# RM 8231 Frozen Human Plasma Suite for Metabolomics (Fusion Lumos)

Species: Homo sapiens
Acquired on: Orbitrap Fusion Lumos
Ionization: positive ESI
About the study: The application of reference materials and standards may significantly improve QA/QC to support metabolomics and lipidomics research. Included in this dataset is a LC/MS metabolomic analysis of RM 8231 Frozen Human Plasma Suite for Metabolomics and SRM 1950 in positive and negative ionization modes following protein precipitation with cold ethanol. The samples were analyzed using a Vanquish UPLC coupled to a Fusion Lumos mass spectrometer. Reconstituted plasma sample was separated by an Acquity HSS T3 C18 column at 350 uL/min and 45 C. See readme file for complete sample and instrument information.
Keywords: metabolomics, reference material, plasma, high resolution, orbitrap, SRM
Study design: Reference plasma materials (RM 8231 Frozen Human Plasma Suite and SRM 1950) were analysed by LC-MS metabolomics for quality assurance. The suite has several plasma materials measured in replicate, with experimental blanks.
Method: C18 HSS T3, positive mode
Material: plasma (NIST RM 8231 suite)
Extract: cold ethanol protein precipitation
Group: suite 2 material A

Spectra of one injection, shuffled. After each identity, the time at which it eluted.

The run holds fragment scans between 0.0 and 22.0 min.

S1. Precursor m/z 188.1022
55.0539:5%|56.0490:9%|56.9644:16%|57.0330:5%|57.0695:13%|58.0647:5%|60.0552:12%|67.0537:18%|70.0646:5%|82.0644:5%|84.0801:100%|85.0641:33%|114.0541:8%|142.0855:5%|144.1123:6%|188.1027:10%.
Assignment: The ion is C7H14N3O3+. (p = 0.95). Elutes at 1.9 min.

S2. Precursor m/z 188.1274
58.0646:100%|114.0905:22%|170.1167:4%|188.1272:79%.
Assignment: The ion is C9H18NO3+. (p = 0.99). Elutes at 1.5 min.

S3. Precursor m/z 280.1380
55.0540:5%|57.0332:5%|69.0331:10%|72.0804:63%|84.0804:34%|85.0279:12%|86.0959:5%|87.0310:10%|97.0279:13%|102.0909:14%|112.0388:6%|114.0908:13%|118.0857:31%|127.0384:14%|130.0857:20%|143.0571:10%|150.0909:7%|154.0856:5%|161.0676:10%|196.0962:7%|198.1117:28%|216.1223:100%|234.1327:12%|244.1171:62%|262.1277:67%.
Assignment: Ion C11H22NO7+, likely [M+H]+ of C11H21NO7; structure open. Class: Carboxylic acids and derivatives. (p = 0.97). Elutes at 1.9 min.
Possible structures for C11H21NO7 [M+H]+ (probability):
  CC(C)C(NCC(=O)C(O)C(O)C(O)CO)C(=O)O (0.22)
  N-(1-Deoxy-1-fructosyl)valine, CC(C)C(NCC1(O)OC(CO)C(O)C1O)C(=O)O (0.20)
  N-(1-deoxy-fructopyranos-1-yl)-valine betaine, CC(C)C(NCC1(O)OCC(O)C(O)C1O)C(=O)O (0.19)
  CC(C)C(NC(C=O)C(O)C(O)C(O)CO)C(=O)O (0.08)
  not listed (0.31)

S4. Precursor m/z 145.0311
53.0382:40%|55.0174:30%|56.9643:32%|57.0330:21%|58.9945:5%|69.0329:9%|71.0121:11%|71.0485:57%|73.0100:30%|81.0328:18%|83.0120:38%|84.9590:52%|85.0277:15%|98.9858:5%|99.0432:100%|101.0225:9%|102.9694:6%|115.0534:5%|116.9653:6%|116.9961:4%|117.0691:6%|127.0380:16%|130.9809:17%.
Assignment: The ion is C6H9O2S+. Another ion of the same compound would help confirm this. (p = 0.97). Elutes at 3.3 min.

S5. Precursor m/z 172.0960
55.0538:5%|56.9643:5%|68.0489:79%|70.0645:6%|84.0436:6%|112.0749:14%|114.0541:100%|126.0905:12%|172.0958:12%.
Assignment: Ion C8H14NO3+, likely [M+H]+ of C8H13NO3; structure open. (p = 0.79). Elutes at 2.0 min.

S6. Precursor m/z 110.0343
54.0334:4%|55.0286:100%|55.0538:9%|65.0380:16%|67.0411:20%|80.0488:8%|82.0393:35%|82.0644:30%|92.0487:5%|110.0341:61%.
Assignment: Ion C4H4N3O+, likely [M+H]+ of C4H3N3O; structure open. (p = 0.92). Elutes at 2.5 min.

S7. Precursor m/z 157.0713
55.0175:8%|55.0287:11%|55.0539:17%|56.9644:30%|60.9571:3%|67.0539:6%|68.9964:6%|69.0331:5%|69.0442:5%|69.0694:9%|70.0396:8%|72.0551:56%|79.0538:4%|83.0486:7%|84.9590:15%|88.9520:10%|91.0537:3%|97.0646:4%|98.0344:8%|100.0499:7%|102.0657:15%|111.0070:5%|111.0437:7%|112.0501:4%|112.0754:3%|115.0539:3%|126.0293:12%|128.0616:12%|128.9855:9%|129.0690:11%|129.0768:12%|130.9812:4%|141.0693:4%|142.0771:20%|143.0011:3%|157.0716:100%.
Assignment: The ion is C5H9N4O2+. Possibly formed in the source. (p = 0.99). Elutes at 2.0 min.

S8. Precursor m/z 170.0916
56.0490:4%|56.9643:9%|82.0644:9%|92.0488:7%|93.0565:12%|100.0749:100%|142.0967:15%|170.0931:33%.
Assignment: Ion C7H12N3O2+, likely [M+H]+ of C7H11N3O2; structure open. (p = 0.93). Elutes at 3.3 min.
Possible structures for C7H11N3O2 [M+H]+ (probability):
  COC1CC2C(=O)N=C(N)N2C1 (0.46)
  not listed (0.54)

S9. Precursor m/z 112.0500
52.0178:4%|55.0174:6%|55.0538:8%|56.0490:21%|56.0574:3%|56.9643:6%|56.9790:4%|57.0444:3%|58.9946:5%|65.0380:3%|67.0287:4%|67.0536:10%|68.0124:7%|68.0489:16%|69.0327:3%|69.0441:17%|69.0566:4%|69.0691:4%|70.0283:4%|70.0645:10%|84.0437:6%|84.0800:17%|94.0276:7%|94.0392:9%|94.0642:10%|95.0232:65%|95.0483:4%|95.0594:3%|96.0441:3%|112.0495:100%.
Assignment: The ion is C4H6N3O+. Class: Diazines. Possibly formed in the source. (p = 1.00). Elutes at 2.1 min.

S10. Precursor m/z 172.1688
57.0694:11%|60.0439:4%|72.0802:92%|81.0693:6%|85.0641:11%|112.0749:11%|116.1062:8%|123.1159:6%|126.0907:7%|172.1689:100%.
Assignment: Formula C10H21NO, ion [M+H]+. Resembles 1,2,2,6,6-Pentamethylpiperidin-4-ol (CN1C(C)(C)CC(O)CC1(C)C) but not peak for peak; possibly an isomer. Elutes at 3.1 min.

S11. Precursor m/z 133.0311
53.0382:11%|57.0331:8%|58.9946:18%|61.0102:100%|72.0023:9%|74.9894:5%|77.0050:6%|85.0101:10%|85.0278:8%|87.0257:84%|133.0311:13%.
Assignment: The ion is C5H9O2S+. Class: Lactones. (p = 1.00). Elutes at 1.9 min.

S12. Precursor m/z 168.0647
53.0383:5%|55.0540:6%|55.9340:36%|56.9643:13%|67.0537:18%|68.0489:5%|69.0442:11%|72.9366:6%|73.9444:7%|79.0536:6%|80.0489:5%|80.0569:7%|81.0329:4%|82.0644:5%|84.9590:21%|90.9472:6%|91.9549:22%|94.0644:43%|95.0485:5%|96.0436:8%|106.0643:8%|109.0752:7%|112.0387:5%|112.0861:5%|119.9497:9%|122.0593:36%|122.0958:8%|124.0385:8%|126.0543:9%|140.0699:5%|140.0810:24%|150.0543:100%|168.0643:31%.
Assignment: The ion is C8H10NO3+. (p = 1.00). Elutes at 2.0 min.
